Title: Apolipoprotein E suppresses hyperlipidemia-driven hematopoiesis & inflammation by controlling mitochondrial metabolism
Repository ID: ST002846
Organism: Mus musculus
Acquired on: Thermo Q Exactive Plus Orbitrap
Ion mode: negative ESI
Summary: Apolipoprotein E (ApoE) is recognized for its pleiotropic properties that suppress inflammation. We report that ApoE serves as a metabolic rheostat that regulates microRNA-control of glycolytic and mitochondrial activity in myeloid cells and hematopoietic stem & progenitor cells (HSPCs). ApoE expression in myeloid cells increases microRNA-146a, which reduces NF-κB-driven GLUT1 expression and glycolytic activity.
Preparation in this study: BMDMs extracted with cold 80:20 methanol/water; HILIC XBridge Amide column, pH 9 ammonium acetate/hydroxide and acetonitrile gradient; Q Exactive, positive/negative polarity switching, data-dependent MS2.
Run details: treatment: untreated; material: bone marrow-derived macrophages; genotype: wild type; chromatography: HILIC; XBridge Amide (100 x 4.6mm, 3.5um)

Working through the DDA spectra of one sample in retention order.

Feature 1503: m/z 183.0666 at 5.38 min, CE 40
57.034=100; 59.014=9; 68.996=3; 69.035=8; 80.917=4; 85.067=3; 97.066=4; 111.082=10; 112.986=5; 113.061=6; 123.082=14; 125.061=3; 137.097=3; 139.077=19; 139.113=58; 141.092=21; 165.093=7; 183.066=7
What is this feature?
Ion formula C9H11O4-; adduct and structure open.
Fragment ions: 57.034 C3H5O- | 59.014 C2H3O2- | 69.035 C4H5O- | 111.082 C7H11O- | 113.061 C6H9O2- | 139.077 C8H11O2- | 183.066 precursor

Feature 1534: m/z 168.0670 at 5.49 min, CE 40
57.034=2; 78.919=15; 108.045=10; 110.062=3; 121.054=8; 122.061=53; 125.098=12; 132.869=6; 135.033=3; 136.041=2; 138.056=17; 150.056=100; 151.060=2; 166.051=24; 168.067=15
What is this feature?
Putatively pyridoxine (C8H11NO3, [M-H]-): Cc1ncc(CO)c(CO)c1O.
Fragment ions: 108.045 C6H6NO- | 110.062 C6H8NO- | 122.061 C7H8NO- | 138.056 C7H8NO2- | 150.056 C8H8NO2- | 168.067 precursor

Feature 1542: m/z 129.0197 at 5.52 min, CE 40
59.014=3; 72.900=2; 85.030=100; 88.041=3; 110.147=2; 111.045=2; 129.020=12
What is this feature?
C5H5O4-; most likely C5H6O4 as [M-H]-. No structure assigned.
Fragment ions: 85.030 C4H5O2- | 129.020 precursor
Chance of each structure for C5H6O4 [M-H]-: Itaconic acid, C=C(CC(=O)O)C(=O)O (20%) | 3-hydroxy-4-oxopent-2-enoic acid, CC(=O)C(O)=CC(=O)O (4%) | not listed (76%)

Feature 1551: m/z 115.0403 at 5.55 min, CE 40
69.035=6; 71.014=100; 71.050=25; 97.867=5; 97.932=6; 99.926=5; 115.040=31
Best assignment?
Ion formula C5H7O3-; adduct and structure open.
Fragment ions: 69.035 C4H5O- | 71.014 C3H3O2- | 71.050 C4H7O- | 115.040 precursor

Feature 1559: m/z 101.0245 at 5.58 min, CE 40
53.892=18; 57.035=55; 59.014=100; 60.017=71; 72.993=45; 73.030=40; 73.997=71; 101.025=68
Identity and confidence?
Ion formula C4H5O3-; adduct and structure open.
Fragment ions: 57.035 C3H5O- | 59.014 C2H3O2- | 72.993 C2HO3- | 73.030 C3H5O2- | 101.025 precursor

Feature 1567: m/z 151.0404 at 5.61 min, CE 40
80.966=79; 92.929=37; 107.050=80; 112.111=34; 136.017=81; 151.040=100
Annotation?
C8H7O3-; most likely C8H8O3 as [M-H]-. No structure assigned.
Fragment ions: 107.050 C7H7O- | 136.017 C7H4O3-• | 151.040 precursor
Chance of each structure for C8H8O3 [M-H]-: 4-hydroxy-3-methylbenzoic acid, Cc1cc(C(=O)O)ccc1O (30%) | Tetrahydrophthalic anhydride, O=C1OC(=O)C2CC=CCC12 (5%) | not listed (65%)

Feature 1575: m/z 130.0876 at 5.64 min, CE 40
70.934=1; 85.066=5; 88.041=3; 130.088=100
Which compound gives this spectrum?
Ion formula C6H12NO2-; adduct and structure open.
Fragment ions: 85.066 C5H9O- | 88.041 C3H6NO2- | 130.088 precursor

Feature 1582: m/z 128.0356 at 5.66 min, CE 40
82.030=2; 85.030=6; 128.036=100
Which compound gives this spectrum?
Ion formula C5H6NO3-; adduct and structure open.
Fragment ions: 82.030 C4H4NO- | 85.030 C4H5O2- | 128.036 precursor

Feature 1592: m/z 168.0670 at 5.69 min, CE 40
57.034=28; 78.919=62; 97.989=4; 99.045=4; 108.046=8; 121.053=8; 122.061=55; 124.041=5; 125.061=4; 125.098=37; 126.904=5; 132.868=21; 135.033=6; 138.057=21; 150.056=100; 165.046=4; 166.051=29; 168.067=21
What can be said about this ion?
Ion formula C8H10NO3-; adduct and structure open.
Fragment ions: 57.034 C3H5O- | 99.045 C5H7O2- | 108.046 C6H6NO- | 122.061 C7H8NO- | 124.041 C6H6NO2- | 138.057 C7H8NO2- | 150.056 C8H8NO2- | 168.067 precursor

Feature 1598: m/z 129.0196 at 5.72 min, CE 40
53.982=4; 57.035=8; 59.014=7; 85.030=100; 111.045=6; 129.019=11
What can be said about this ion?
C5H5O4-; most likely C5H6O4 as [M-H]-. No structure assigned.
Fragment ions: 57.035 C3H5O- | 59.014 C2H3O2- | 85.030 C4H5O2- | 129.019 precursor
Chance of each structure for C5H6O4 [M-H]-: Itaconic acid, C=C(CC(=O)O)C(=O)O (13%) | 3,4-dioxopentanoic acid, CC(=O)C(=O)CC(=O)O (6%) | 3-acetyloxirane-2-carboxylic acid, CC(=O)C1OC1C(=O)O (5%) | not listed (76%)

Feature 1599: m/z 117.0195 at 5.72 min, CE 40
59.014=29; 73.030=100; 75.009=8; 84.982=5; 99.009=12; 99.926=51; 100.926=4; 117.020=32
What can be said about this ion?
Ion formula C4H5O4-; adduct and structure open.
Fragment ions: 59.014 C2H3O2- | 73.030 C3H5O2- | 75.009 C2H3O3- | 99.009 C4H3O3- | 117.020 precursor

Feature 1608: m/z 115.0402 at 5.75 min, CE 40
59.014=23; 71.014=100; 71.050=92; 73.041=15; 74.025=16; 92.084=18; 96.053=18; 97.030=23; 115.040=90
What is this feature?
Ion formula C5H7O3-; adduct and structure open.
Fragment ions: 59.014 C2H3O2- | 71.014 C3H3O2- | 71.050 C4H7O- | 97.030 C5H5O2- | 115.040 precursor

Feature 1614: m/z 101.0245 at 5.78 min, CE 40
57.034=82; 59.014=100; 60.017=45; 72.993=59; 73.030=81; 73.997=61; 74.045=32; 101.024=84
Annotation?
Ion formula C4H5O3-; adduct and structure open.
Fragment ions: 57.034 C3H5O- | 59.014 C2H3O2- | 72.993 C2HO3- | 73.030 C3H5O2- | 101.024 precursor

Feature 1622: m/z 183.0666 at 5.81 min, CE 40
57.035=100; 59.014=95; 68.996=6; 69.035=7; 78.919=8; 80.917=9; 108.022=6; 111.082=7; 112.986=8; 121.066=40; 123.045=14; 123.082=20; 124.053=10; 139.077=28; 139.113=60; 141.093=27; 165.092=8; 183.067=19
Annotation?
Ion formula C9H11O4-; adduct and structure open.
Fragment ions: 57.035 C3H5O- | 59.014 C2H3O2- | 69.035 C4H5O- | 111.082 C7H11O- | 121.066 C8H9O- | 123.045 C7H7O2- | 124.053 C7H8O2-• | 139.077 C8H11O2- | 183.067 precursor

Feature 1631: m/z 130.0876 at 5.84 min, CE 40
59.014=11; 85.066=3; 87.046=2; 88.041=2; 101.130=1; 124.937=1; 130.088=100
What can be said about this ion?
Ion formula C6H12NO2-; adduct and structure open.
Fragment ions: 59.014 C2H3O2- | 85.066 C5H9O- | 87.046 C4H7O2- | 88.041 C3H6NO2- | 130.088 precursor

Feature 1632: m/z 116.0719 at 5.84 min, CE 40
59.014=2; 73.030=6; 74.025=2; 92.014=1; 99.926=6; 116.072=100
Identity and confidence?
Ion formula C5H10NO2-; adduct and structure open. Likely class: Carboxylic acids and derivatives.
Fragment ions: 59.014 C2H3O2- | 73.030 C3H5O2- | 74.025 C2H4NO2- | 116.072 precursor

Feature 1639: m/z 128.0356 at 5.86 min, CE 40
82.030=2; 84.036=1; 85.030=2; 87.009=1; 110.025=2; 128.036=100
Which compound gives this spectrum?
Ion formula C5H6NO3-; adduct and structure open.
Fragment ions: 82.030 C4H4NO- | 85.030 C4H5O2- | 87.009 C3H3O3- | 110.025 C5H4NO2- | 128.036 precursor

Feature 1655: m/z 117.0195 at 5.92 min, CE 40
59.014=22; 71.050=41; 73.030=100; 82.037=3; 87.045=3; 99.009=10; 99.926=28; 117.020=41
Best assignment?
Ion formula C4H5O4-; adduct and structure open.
Fragment ions: 59.014 C2H3O2- | 73.030 C3H5O2- | 99.009 C4H3O3- | 117.020 precursor

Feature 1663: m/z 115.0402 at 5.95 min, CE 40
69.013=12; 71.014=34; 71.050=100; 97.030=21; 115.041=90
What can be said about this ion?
Ion formula C5H7O3-; adduct and structure open.
Fragment ions: 71.014 C3H3O2- | 71.050 C4H7O- | 97.030 C5H5O2- | 115.041 precursor

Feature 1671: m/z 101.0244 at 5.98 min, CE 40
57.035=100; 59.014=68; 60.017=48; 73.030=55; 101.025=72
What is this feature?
Ion formula C4H5O3-; adduct and structure open.
Fragment ions: 57.035 C3H5O- | 59.014 C2H3O2- | 73.030 C3H5O2- | 101.025 precursor
